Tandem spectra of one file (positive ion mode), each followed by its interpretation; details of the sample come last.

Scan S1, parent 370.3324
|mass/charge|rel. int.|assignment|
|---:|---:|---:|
|57.071|4|C4H9+|
|71.086|3||
|86.061|12|C4H8NO+|
|86.097|100|C5H12N+|
|95.086|3||
|132.102|67|C6H14NO2+|
|370.332|11|C22H44NO3+ (precursor)|
Result: C22H44NO3+; most likely C22H43NO3 as [M+H]+. No structure assigned. Class: Carboxylic acids and derivatives. Estimated probability 0.98. Elutes at 6.2 min.
Possible structures for C22H43NO3 [M+H]+ (probability): Leu-C16:0, CCCCCCCCCCCCCCCC(=O)NC(CC(C)C)C(=O)O (30%); N-Palmitoyl isoleucine, CCCCCCCCCCCCCCCC(=O)NC(C(=O)O)C(C)CC (9%); none of these (61%)

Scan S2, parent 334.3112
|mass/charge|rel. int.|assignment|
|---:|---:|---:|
|55.055|3|C4H7+|
|69.071|7|C5H9+|
|70.066|3|C4H8N+|
|72.082|56|C4H10N+|
|98.061|44|C5H8NO+|
|140.107|4|C8H14NO+ (C14H26 lost)|
|154.122|4||
|168.139|4|C10H18NO+ (C12H22 lost)|
|334.311|100|C22H40NO+ (precursor)|
Result: Composition C22H40NO+; not identified further. Class: Pyrrolidines. Estimated probability 1.00. Elutes at 6.2 min.

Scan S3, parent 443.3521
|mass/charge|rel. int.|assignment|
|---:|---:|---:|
|55.055|5|C4H7+|
|57.071|6|C4H9+|
|69.071|8|C5H9+|
|71.086|5|C5H11+|
|81.070|7|C6H9+|
|83.086|9|C6H11+|
|85.102|3|C6H13+|
|93.071|8|C7H9+|
|95.086|6|C7H11+|
|97.102|6|C7H13+|
|105.071|4|C8H9+|
|107.086|8|C8H11+|
|109.102|5|C8H13+|
|111.117|4|C8H15+|
|119.086|2|C9H11+|
|121.101|3|C9H13+|
|133.101|4|C10H13+|
|135.080|2|C9H11O+|
|142.939|8||
|149.060|15|C9H9O2+|
|149.096|2|C10H13O+|
|165.091|5|C10H13O2+|
|241.158|3|C17H21O+|
|275.165|8|C17H23O3+ (C12H24 lost)|
|277.182|4|C17H25O3+ (C12H22 lost)|
|317.248|45|C21H33O2+ (C8H14O lost)|
|425.337|8||
|443.352|100|C29H47O3+ (precursor)|
Result: Composition C29H47O3+; not identified further. Estimated probability 0.99. Elutes at 6.3 min.

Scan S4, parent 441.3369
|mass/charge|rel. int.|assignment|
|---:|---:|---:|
|55.055|28|C4H7+|
|57.071|8|C4H9+|
|62.982|24||
|69.071|39|C5H9+|
|79.055|20|C6H7+|
|81.071|33|C6H9+|
|83.086|100|C6H11+|
|93.070|20|C7H9+|
|95.086|37|C7H11+|
|97.102|8|C7H13+|
|105.070|15|C8H9+|
|107.086|35|C8H11+|
|109.101|28|C8H13+|
|119.086|15|C9H11+|
|121.101|24|C9H13+|
|123.117|14|C9H15+|
|131.086|9|C10H11+|
|133.101|14|C10H13+|
|135.117|16|C10H15+|
|139.149|14|C10H19+|
|147.117|16|C11H15+|
|149.132|17|C11H17+|
|173.132|6|C13H17+|
|175.148|14|C13H19+|
|191.179|15|C14H23+|
|373.268|42||
|381.335|7||
|423.324|19||
Result: Composition C29H45O3+; not identified further. Estimated probability 0.99. Elutes at 6.3 min.

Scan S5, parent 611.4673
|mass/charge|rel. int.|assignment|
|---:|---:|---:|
|67.055|31|C5H7+|
|79.055|26|C6H7+|
|81.070|51|C6H9+|
|93.071|35|C7H9+|
|95.086|35|C7H11+|
|105.070|31|C8H9+|
|107.086|25|C8H11+|
|119.085|25|C9H11+|
|121.101|33|C9H13+|
|131.086|18|C10H11+|
|133.102|34|C10H13+|
|135.117|22|C10H15+|
|145.101|22|C11H13+|
|147.116|29||
|149.132|10||
|157.101|11|C12H13+|
|159.116|19|C12H15+|
|161.133|11|C12H17+|
|185.132|10|C14H17+|
|259.205|28|C18H27O+|
|333.203|29||
|333.241|16||
|335.222|13||
|335.258|23|C21H35O3+|
|381.323|21||
|381.366|11||
|593.451|11||
|611.459|100||
Result: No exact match. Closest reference: DG 36:6 ([M+H]+ 613.4827), shifted by -2.0157 (-H2). (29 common, 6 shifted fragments) Likely C39H62O5, observed as [M+H]+. Suggests two fewer hydrogens (one more ring or double bond). The scaffold is a hypothesis. Elutes at 6.5 min.

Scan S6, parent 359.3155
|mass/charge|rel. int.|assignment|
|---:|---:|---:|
|55.055|9|C4H7+|
|57.035|3|C3H5O+|
|57.071|61|C4H9+|
|67.055|18|C5H7+|
|69.071|12|C5H9+|
|71.087|58|C5H11+|
|75.045|3|C3H7O2+|
|81.071|27|C6H9+|
|83.087|18|C6H11+|
|85.102|34|C6H13+|
|89.061|2||
|95.086|43|C7H11+|
|97.102|17|C7H13+|
|109.102|22|C8H13+|
|111.117|7|C8H15+|
|123.117|13|C9H15+|
|137.133|6|C10H17+|
|249.258|3|C18H33+ (C3H10O4 lost)|
|267.269|31|C18H35O+ (C3H8O3 lost)|
|285.280|7|C18H37O2+ (C3H6O2 lost)|
|341.306|100|C21H41O3+ (H2O lost)|
Result: [M+H]+ of MG 18:0, C21H42O4; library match, given at the level the spectrum supports. (monoacylglycerol). Elutes at 6.5 min.

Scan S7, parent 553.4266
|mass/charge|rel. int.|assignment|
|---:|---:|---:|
|55.055|7|C4H7+|
|67.055|12|C5H7+|
|69.071|9|C5H9+|
|79.055|8|C6H7+|
|81.071|20|C6H9+|
|93.071|10|C7H9+|
|95.086|19|C7H11+|
|105.071|10|C8H9+|
|107.086|11|C8H11+|
|109.102|11|C8H13+|
|119.086|13|C9H11+|
|121.102|8|C9H13+|
|129.071|7||
|131.086|11|C10H11+|
|133.102|8|C10H13+|
|135.118|6|C10H15+|
|143.087|7|C11H11+|
|145.101|13|C11H13+|
|147.118|7|C11H15+|
|157.102|8|C12H13+|
|159.118|10|C12H15+|
|169.103|7|C13H13+|
|171.116|13|C13H15+|
|185.134|8|C14H17+|
|199.149|7|C15H19+|
|517.412|7||
|535.413|13||
|553.430|100|C36H57O4+ (precursor)|
Result: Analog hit: Panaxatriol | CC1(C)CCCC(C)(C2CCC3(C)C2C(O)CC2C4(C)CCC(O)C(C)(C)C4C(O)CC23C)O1 | [M+H]+ | delta +76.0313 | +C6H4. (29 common, 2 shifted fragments) Ion C36H57O4+, neutral C36H56O4. The link is tentative. Elutes at 6.5 min.

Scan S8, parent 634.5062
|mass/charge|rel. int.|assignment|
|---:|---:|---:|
|67.055|22|C5H7+|
|69.071|11|C5H9+|
|79.055|19|C6H7+|
|81.070|33|C6H9+|
|91.055|8|C7H7+|
|93.071|44|C7H9+|
|95.086|40|C7H11+|
|105.070|9|C8H9+|
|107.086|38|C8H11+|
|109.102|7|C8H13+|
|119.086|7|C9H11+|
|121.101|23|C9H13+|
|131.086|10|C10H11+|
|133.086|7||
|133.101|8|C10H13+|
|135.117|31|C10H15+|
|145.101|6|C11H13+|
|148.819|6||
|149.132|11|C11H17+|
|159.117|7|C12H15+|
|171.117|6|C13H15+|
|261.222|5|C18H29O+|
|264.712|5||
|275.199|6||
|277.216|100|C18H29O2+|
|279.232|20|C18H31O2+|
|578.392|5||
|632.678|5||
Result: C38H68NO6+; most likely C38H64O6 as [M+NH4]+. No structure assigned. Estimated probability 0.95. Elutes at 6.7 min.

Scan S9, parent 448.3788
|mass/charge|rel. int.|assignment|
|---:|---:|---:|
|57.071|2||
|119.049|3||
|137.060|100|C8H9O2+|
|154.086|33|C8H12NO2+|
|381.272|3||
|381.315|7|C27H41O+ (CH9NO2 lost)|
|448.380|29|C28H50NO3+ (precursor)|
Result: C28H50NO3+; most likely C28H49NO3 as [M+H]+. No structure assigned. Class: Phenols. Estimated probability 0.99. Elutes at 6.8 min.
Possible structures for C28H49NO3 [M+H]+ (probability): N-[2-(3,4-dihydroxyphenyl)ethyl]icosanamide, CCCCCCCCCCCCCCCCCCCC(=O)NCCc1ccc(O)c(O)c1 (in silico) (22%); none of these (78%)

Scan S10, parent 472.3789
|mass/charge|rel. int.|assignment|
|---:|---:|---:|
|55.055|4||
|57.071|12|C4H9+|
|69.071|18|C5H9+|
|71.086|5|C5H11+|
|81.071|6|C6H9+|
|83.086|11|C6H11+|
|95.086|5|C7H11+|
|97.102|10|C7H13+|
|149.097|6|C10H13O+|
|151.076|17|C9H11O2+|
|163.075|5|C10H11O2+|
|165.091|100|C10H13O2+|
|166.087|12|C9H12NO2+|
|175.074|4||
|177.091|12|C11H13O2+|
|178.087|17|C10H12NO2+|
|189.091|17|C12H13O2+|
|191.107|12|C12H15O2+|
|203.107|86|C13H15O2+|
|205.123|12|C13H17O2+|
|217.123|17|C14H17O2+|
|231.137|12|C15H19O2+|
|248.126|5||
|381.304|6||
|381.344|5||
|427.358|44|C29H47O2+ (CH3NO lost)|
|444.383|61|C29H50NO2+ (CO lost)|
|472.378|85|C30H50NO3+ (precursor)|
Result: Ion formula probably C30H50NO3+. Estimated probability 0.75. Elutes at 6.8 min.

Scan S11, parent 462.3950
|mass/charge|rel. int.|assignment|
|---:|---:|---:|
|57.071|3|C4H9+|
|91.055|4|C7H7+|
|119.050|5|C8H7O+|
|151.076|100|C9H11O2+|
|168.102|23|C9H14NO2+|
|462.395|34|C29H52NO3+ (precursor)|
Result: C29H51NO3, [M+H]+, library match (level 2). SMILES CCCCCCCCCCCCCCCCCCCC(=O)NCCc1ccc(O)c(OC)c1 Chain, branch and double-bond positions are not determined. Elutes at 7.0 min.

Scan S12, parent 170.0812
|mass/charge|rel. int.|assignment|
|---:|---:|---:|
|81.070|3||
|92.050|4||
|93.058|5||
|124.076|55|C7H10NO+ (CH2O2 lost)|
|152.071|100|C8H10NO2+ (H2O lost)|
Result: C8H12NO3+; most likely C8H11NO3 as [M+H]+. No structure assigned. Estimated probability 0.78. Elutes at 7.1 min.

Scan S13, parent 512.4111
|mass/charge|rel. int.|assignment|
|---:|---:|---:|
|57.071|5|C4H9+|
|69.034|4|C4H5O+|
|69.071|7|C5H9+|
|70.066|23|C4H8N+|
|71.086|3||
|83.086|6|C6H11+|
|86.061|5|C4H8NO+|
|89.060|5||
|97.102|3||
|98.061|100|C5H8NO+|
|149.096|4|C10H13O+|
|165.091|46|C10H13O2+|
|175.075|3||
|177.092|6|C11H13O2+|
|189.091|8|C12H13O2+|
|203.107|35|C13H15O2+|
|217.087|8|C13H13O3+|
|217.122|5|C14H17O2+|
|234.112|9|C13H16NO3+|
|327.202|4||
|381.328|4||
|427.357|14|C29H47O2+ (C4H7NO lost)|
|512.411|95|C33H54NO3+ (precursor)|
Result: Composition C33H54NO3+; not identified further. Estimated probability 0.92. Elutes at 7.1 min.

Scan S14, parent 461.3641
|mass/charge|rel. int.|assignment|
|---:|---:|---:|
|53.930|4||
|57.071|5|C4H9+|
|69.071|6|C5H9+|
|149.060|100|C9H9O2+|
|177.056|27|C10H9O3+|
|179.071|38|C10H11O3+|
|195.066|67|C10H11O4+|
|251.727|5||
|370.249|5||
|380.934|5||
|381.295|8||
|381.335|17||
|381.379|9||
|408.382|4||
|425.344|8|C29H45O2+ (2 H2O lost)|
|443.352|34|C29H47O3+ (H2O lost)|
|461.364|19|C29H49O4+ (precursor)|
Result: Composition C29H49O4+; not identified further. Class: Prenol lipids. Estimated probability 0.98. Elutes at 7.2 min.

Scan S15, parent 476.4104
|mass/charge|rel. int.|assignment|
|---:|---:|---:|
|57.071|5|C4H9+|
|71.086|4|C5H11+|
|119.049|4|C8H7O+|
|137.060|100|C8H9O2+|
|151.075|31||
|154.086|35|C8H12NO2+|
|168.102|7||
|476.409|39|C30H54NO3+ (precursor)|
Result: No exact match. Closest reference: N-Docosanoyltyramine, CCCCCCCCCCCCCCCCCCCCCC(=O)NCCc1ccc(O)cc1 ([M+H]+ 460.4149), shifted by +15.9949 (+O). 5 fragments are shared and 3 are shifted. Formula C30H53NO3, [M+H]+. Most simply an extra oxygen (hydroxylated or oxidized form), position undetermined. The scaffold is a hypothesis. Elutes at 7.2 min.

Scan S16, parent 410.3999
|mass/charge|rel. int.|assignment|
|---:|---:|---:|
|57.071|8|C4H9+|
|71.086|4||
|81.070|3||
|85.102|3||
|88.076|100|C4H10NO+|
|95.086|8|C7H11+|
|96.909|2||
|221.110|2||
|294.943|2||
|299.301|2||
|315.688|2||
|329.871|2||
|340.358|21|C22H46NO+ (C4H6O lost)|
|381.280|8||
|381.325|9||
|381.374|3||
|410.400|59|C26H52NO2+ (precursor)|
Result: Composition C26H52NO2+; not identified further. Estimated probability 0.94. Elutes at 7.3 min.

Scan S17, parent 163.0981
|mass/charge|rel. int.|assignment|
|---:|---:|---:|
|54.035|44|C3H4N+ (C5H7N3 lost)|
|81.045|65|C4H5N2+ (C4H6N2 lost)|
|82.053|83||
|95.050|3||
|95.061|9|C5H7N2+ (C3H4N2 lost)|
|98.072|2||
|105.045|2||
|120.056|2||
|122.072|100|C6H8N3+ (C2H3N lost)|
|123.079|68|C6H9N3+•|
|133.028|9||
|135.044|8||
|135.117|2||
|136.087|40|C7H10N3+ (HCN lost)|
|140.082|11||
|163.098|96|C8H11N4+ (precursor)|
Result: Composition C8H11N4+; not identified further. Estimated probability 1.00. Elutes at 7.3 min.

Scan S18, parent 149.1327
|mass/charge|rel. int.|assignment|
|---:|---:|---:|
|55.055|7|C4H7+ (C7H10 lost)|
|67.030|57||
|69.071|20|C5H9+ (C6H8 lost)|
|79.055|9|C6H7+ (C5H10 lost)|
|81.071|11|C6H9+ (C5H8 lost)|
|91.055|9|C7H7+ (C4H10 lost)|
|93.071|65|C7H9+ (C4H8 lost)|
|95.086|4|C7H11+ (C4H6 lost)|
|105.070|5|C8H9+ (C3H8 lost)|
|107.086|100|C8H11+ (C3H6 lost)|
|108.069|14||
|121.102|52|C9H13+ (C2H4 lost)|
|149.133|69|C11H17+ (precursor)|
Result: Composition C11H17+; not identified further. Estimated probability 1.00. Elutes at 7.4 min.

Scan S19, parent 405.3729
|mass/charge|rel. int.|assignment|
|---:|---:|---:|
|57.071|3||
|69.071|7|C5H9+|
|91.055|3||
|93.070|24|C7H9+|
|95.086|2||
|107.086|100|C8H11+|
|121.102|57|C9H13+|
|149.133|76|C11H17+|
|218.759|2||
|405.370|9|C27H49O2+ (precursor)|
Result: Ion formula probably C27H49O2+. Estimated probability 0.71. Elutes at 7.4 min.

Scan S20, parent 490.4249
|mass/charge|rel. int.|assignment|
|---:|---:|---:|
|57.071|2|C4H9+|
|91.055|4|C7H7+|
|119.049|5|C8H7O+|
|137.060|2|C8H9O2+|
|151.075|100|C9H11O2+|
|168.102|18|C9H14NO2+|
|490.424|23|C31H56NO3+ (precursor)|
Result: [M+H]+ of C31H55NO3; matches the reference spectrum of CCCCCCCCCCCCCCCCCCCCCC(=O)NCCc1ccc(O)c(OC)c1. Branching and double-bond position are not determined by this spectrum. Elutes at 7.4 min.

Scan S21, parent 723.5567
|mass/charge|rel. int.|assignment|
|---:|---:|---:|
|69.071|4||
|81.071|8|C6H9+|
|83.086|2||
|92.003|4||
|95.086|7|C7H11+|
|111.044|7|C6H7O2+|
|137.060|35|C8H9O2+|
|137.096|3||
|165.091|100|C10H13O2+|
|177.090|6||
|199.112|4||
|201.092|3||
|203.107|11|C13H15O2+|
|205.122|2||
|217.123|4|C14H17O2+|
|277.181|9|C17H25O3+|
|320.092|2||
|429.375|2||
|687.538|2||
|705.546|36|C46H73O5+ (H2O lost)|
|723.560|2|C46H75O6+ (precursor)|
Result: C46H75O6+ fits the precursor and fragments; [M+H]+ of C46H74O6. Structure not assigned. Elutes at 7.4 min.

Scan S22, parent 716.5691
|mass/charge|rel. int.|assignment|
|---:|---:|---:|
|55.055|4|C4H7+|
|60.046|32|C2H6NO+|
|67.055|18|C5H7+|
|69.071|14|C5H9+|
|74.098|4|C4H12N+|
|79.055|8|C6H7+|
|81.071|21|C6H9+|
|83.086|8|C6H11+|
|93.071|16|C7H9+|
|93.911|4||
|95.086|23|C7H11+|
|97.102|5|C7H13+|
|107.086|8|C8H11+|
|109.101|16|C8H13+|
|121.102|21|C9H13+|
|135.117|8|C10H15+|
|142.121|4||
|144.079|4||
|264.269|25|C18H34N+|
|272.259|15|C16H34NO2+|
|275.709|4||
|282.280|36|C18H36NO+|
|323.065|4||
|518.493|5|C34H64NO2+ (C6H14O7 lost)|
|536.504|100|C34H66NO3+ (C6H12O6 lost)|
|554.517|91|C34H68NO4+ (C6H10O5 lost)|
|699.999|4||
|700.771|4||
Result: Lipid HexCer 34:0;O4 (C40H79NO10, [M+H-H2O]+); chains and positions are not fixed. Estimated probability 0.97. Elutes at 7.5 min.

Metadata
Organism: Berberis julianae
Mass spectrometer: Q Exactive
This injection: material: leaves; extract: ethyl acetate (100%); method: Q Exactive, reverse phase C18, ESI positive
Study: sdiv ecometabolomics toydataset
